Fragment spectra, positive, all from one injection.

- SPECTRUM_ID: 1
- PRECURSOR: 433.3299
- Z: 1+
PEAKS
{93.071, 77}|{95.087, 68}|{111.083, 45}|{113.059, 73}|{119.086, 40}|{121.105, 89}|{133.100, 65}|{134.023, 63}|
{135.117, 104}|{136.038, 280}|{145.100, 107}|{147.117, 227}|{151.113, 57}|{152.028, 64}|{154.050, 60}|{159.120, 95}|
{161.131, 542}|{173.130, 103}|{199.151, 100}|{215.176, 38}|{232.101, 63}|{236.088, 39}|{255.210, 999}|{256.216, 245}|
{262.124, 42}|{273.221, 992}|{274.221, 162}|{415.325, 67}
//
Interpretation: Peaks explained: 273.221 C19H29O+, 255.210 C19H27+, 161.131 C12H17+, 147.117 C11H15+, 145.100 C11H13+, 135.117 C10H15+. Ion C27H45O4+, likely [M+H]+ of C27H44O4; structure open. Retention time: 433 s.

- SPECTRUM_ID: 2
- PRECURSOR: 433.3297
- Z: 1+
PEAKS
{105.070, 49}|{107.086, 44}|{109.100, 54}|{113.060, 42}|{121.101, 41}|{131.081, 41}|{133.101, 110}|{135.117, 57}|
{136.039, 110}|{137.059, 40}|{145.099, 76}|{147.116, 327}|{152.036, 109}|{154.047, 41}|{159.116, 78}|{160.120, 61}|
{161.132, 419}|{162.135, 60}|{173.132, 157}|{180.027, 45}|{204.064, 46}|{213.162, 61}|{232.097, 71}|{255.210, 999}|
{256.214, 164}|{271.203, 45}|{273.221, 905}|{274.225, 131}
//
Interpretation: Fragments: 273.221 C19H29O+, 255.210 C19H27+, 161.132 C12H17+. Ion C27H45O4+, likely [M+H]+ of C27H44O4; structure open. Retention time: 434 s.

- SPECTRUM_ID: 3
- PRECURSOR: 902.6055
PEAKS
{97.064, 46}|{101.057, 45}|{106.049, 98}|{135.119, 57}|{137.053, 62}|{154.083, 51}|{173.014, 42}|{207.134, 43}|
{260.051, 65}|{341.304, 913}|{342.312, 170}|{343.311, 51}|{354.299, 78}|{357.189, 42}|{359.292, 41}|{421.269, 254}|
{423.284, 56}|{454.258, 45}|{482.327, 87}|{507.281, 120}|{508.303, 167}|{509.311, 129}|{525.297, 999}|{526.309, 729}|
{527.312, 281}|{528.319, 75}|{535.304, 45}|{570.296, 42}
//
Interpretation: No confident match or formula. Retention time: 438 s.

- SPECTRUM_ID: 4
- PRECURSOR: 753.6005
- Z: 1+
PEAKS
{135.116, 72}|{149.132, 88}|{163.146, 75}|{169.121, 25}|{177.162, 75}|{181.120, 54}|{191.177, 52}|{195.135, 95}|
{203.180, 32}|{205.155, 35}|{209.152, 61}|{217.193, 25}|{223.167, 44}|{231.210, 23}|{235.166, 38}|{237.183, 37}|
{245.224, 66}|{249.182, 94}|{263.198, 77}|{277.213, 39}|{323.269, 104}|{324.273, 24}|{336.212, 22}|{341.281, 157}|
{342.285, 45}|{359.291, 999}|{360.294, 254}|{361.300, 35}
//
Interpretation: Assigned ions: 359.291 C24H39O2+, 341.281 C24H37O+, 263.198 C17H27O2+, 249.182 C16H25O2+, 177.162 C13H21+, 149.132 C11H17+. Ion formula C48H81O6+; adduct and structure open. Likely class: Steroids and steroid derivatives. Retention time: 438 s.

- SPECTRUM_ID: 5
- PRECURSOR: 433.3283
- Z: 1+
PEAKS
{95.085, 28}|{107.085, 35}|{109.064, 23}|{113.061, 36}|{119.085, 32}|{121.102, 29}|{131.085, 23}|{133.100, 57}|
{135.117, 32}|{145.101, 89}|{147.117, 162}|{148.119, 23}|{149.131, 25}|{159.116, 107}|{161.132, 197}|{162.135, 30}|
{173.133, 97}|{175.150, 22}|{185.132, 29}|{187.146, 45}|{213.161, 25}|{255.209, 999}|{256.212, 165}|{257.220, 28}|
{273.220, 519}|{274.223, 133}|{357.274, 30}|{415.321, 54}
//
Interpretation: Peaks explained: 273.220 C19H29O+, 255.209 C19H27+, 161.132 C12H17+, 147.117 C11H15+. Ion formula C27H45O4+; adduct and structure open. Retention time: 440 s.

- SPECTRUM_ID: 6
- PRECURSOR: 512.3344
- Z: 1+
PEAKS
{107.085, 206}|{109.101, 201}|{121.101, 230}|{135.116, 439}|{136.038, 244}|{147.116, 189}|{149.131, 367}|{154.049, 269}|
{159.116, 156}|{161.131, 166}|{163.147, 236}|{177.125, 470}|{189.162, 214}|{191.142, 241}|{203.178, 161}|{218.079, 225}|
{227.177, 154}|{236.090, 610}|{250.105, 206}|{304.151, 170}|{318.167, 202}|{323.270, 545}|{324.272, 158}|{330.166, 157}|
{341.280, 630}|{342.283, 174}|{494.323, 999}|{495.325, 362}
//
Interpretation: Peaks explained: 494.323 C31H44NO4+, 341.280 C24H37O+, 323.270 C24H35+, 236.090 C12H14NO4+, 149.131 C11H17+, 135.116 C10H15+. Ion formula C31H46NO5+; adduct and structure open. Likely class: Steroids and steroid derivatives. Retention time: 441 s.

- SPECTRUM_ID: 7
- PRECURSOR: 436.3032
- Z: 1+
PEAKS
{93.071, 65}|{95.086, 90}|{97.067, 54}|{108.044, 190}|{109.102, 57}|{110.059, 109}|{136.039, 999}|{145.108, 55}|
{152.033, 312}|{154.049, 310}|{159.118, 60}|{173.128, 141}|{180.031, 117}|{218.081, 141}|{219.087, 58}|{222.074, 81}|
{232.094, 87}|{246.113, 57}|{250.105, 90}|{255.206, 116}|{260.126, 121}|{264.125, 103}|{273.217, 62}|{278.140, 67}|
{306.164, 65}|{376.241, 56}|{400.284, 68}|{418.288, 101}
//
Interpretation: Fragment formulas: 152.033 C7H6NO3+, 136.039 C7H6NO2+. Ion C25H42NO5+, likely [M+H]+ of C25H41NO5; structure open. Retention time: 445 s.
Ranked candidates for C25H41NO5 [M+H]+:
CCCCCCC(O)CCCCCCCCCCC(=O)Nc1ccc(O)c(C(=O)O)c1 (in silico), p=21%
something else, p=79%

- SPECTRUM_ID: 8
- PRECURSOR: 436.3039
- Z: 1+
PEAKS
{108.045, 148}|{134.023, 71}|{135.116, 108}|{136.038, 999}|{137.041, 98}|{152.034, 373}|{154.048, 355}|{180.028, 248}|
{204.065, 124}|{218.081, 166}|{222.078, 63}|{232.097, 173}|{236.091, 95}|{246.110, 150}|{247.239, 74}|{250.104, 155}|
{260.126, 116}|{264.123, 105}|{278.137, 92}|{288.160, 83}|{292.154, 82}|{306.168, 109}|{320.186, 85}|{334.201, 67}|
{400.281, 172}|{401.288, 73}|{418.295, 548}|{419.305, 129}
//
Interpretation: Fragments: 418.295 C25H40NO4+, 136.038 C7H6NO2+. Ion formula C25H42NO5+; adduct and structure open. Retention time: 450 s.

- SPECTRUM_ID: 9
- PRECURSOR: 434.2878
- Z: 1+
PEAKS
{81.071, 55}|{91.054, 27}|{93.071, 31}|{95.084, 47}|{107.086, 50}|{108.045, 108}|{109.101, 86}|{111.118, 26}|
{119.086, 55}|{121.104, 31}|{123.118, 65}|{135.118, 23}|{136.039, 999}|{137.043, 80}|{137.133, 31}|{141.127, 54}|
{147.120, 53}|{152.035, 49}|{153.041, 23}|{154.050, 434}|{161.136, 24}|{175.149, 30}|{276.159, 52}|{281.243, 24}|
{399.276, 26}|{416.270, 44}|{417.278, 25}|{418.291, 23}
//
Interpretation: Main product ions: 154.050 C7H8NO3+, 141.127 C9H17O+, 136.039 C7H6NO2+, 119.086 C9H11+, 109.101 C8H13+, 108.045 C6H6NO+. Ion C25H40NO5+, likely [M+H]+ of C25H39NO5; structure open. Likely class: Benzene and substituted derivatives. Retention time: 462 s.

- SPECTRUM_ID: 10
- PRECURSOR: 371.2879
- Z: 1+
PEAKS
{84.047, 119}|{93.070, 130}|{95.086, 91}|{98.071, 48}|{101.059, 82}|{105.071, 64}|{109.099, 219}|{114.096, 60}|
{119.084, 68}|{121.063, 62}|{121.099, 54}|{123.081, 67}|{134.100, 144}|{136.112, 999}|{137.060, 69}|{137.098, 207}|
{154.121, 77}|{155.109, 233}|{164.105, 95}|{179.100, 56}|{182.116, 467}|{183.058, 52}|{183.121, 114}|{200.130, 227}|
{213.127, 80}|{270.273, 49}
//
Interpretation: Fragments: 182.116 C10H16NO2+, 136.112 C9H14N+. Ion C20H39N2O4+, likely [M+NH4]+ of C20H35NO4; structure open. Retention time: 469 s.

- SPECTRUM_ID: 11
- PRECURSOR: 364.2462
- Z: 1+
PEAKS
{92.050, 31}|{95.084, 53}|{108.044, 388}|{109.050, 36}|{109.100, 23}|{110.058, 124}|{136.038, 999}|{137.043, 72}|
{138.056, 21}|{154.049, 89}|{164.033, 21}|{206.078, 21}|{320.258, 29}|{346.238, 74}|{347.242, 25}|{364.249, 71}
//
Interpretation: Ion formula C21H34NO4+; adduct and structure open. Retention time: 480 s.

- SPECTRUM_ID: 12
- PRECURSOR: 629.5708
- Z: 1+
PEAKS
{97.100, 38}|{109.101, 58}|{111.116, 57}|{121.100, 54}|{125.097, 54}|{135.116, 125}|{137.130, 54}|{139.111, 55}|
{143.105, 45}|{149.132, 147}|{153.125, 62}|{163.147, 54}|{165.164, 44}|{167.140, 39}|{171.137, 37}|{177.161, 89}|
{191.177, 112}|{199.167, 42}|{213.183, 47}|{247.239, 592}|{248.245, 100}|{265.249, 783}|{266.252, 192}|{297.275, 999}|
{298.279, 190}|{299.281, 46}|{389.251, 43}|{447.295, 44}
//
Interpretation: Assigned ions: 297.275 C19H37O2+, 247.239 C18H31+, 149.132 C11H17+, 135.116 C10H15+. Ion formula C38H77O6+; adduct and structure open. Likely class: Fatty Acyls. Retention time: 513 s.

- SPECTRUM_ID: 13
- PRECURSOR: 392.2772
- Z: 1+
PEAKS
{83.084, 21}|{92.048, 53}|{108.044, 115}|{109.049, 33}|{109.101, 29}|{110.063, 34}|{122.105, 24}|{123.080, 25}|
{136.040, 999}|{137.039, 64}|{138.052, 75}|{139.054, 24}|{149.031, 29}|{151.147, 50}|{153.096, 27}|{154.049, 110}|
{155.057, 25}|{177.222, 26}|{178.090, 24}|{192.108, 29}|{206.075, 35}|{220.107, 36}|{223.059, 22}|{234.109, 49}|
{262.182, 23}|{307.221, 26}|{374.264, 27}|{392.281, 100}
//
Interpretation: Assigned ions: 136.040 C7H6NO2+, 108.044 C6H6NO+. Ion formula C23H38NO4+; adduct and structure open. Likely class: Benzene and substituted derivatives. Retention time: 517 s.

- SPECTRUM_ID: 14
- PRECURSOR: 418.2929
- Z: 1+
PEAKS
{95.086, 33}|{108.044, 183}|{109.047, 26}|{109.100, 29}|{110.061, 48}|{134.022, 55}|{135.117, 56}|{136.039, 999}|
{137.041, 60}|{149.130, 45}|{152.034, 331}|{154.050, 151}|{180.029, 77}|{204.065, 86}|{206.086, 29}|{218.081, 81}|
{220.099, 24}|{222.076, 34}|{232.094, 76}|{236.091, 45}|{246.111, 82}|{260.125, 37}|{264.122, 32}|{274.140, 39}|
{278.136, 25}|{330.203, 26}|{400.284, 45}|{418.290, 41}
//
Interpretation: Assigned ions: 246.111 C14H16NO3+, 204.065 C11H10NO3+, 154.050 C7H8NO3+, 152.034 C7H6NO3+, 136.039 C7H6NO2+, 108.044 C6H6NO+. Ion formula C25H40NO4+; adduct and structure open. Retention time: 529 s.

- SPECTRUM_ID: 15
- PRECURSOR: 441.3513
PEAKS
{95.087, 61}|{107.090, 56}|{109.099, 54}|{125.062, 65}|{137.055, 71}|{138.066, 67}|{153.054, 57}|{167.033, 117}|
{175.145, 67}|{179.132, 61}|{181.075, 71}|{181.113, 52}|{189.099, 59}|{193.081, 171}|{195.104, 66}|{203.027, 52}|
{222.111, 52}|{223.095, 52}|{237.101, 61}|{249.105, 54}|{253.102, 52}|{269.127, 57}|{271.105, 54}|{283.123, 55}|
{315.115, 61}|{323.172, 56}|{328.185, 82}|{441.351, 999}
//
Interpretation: Unknown. Retention time: 554 s.

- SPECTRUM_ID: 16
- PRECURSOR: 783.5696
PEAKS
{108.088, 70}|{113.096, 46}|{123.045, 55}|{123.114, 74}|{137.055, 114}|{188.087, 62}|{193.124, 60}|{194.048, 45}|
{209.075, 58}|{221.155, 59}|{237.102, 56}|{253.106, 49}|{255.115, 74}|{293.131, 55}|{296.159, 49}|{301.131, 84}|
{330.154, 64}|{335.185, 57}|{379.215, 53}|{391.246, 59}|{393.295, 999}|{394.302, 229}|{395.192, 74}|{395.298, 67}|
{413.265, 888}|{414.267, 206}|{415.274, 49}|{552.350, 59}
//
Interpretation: Unassigned. Retention time: 583 s.

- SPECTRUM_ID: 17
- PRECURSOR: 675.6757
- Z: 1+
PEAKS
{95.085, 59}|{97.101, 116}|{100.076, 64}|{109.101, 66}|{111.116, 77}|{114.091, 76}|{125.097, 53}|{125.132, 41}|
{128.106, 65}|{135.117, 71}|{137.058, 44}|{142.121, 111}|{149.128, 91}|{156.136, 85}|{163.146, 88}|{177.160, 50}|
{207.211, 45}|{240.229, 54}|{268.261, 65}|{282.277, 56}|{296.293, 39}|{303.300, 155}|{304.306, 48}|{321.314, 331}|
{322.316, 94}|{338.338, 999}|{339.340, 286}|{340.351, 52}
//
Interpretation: Main product ions: 338.338 C22H44NO+, 321.314 C22H41O+. Ion formula C44H87N2O2+; adduct and structure open. Retention time: 589 s.

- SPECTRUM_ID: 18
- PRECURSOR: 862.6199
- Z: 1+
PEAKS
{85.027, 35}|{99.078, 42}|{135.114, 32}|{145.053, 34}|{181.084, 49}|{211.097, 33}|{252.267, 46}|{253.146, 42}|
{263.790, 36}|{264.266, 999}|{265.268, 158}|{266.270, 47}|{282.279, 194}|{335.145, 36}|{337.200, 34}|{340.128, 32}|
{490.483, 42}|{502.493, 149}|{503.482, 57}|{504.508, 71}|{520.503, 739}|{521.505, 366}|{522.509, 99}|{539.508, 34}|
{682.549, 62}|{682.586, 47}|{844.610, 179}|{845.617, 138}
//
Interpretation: [M+H]+ of C46H87NO13. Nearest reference: Hex2Cer 18:1;O2/16:0; the fit is partial. (dihexosylceramide). Retention time: 619 s.

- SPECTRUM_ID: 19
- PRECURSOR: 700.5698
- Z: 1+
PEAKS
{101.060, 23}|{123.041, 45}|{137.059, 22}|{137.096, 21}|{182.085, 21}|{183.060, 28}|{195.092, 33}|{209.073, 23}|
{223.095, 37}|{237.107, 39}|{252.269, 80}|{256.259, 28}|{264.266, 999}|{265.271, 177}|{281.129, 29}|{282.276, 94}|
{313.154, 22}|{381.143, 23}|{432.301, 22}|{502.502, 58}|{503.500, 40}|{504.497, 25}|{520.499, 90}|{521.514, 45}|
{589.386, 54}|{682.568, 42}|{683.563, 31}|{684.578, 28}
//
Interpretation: Fragment formulas: 282.276 C18H36NO+, 264.266 C18H34N+. Level 3: HexCer 18:1;O2/16:0 | C40H77NO8 | [M+H]+. Retention time: 646 s.

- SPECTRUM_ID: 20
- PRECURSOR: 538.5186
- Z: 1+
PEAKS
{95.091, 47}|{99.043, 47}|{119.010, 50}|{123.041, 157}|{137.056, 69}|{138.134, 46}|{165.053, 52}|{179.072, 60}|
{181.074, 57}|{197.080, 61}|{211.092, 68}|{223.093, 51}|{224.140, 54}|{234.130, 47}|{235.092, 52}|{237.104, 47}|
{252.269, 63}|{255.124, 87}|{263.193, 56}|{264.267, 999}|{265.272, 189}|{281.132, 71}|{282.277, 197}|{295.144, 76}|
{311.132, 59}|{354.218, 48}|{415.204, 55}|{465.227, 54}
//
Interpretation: Fragment formulas: 282.277 C18H36NO+, 264.267 C18H34N+. Cer 18:1;O2/16:0, C34H67NO3, [M+H]+; ceramide by its class-specific fragments. Retention time: 754 s.

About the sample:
Mass spectrometer: Orbitrap Fusion
Run type: blank
Dataset: UC Severity Multiomics MSV000082094
Accession: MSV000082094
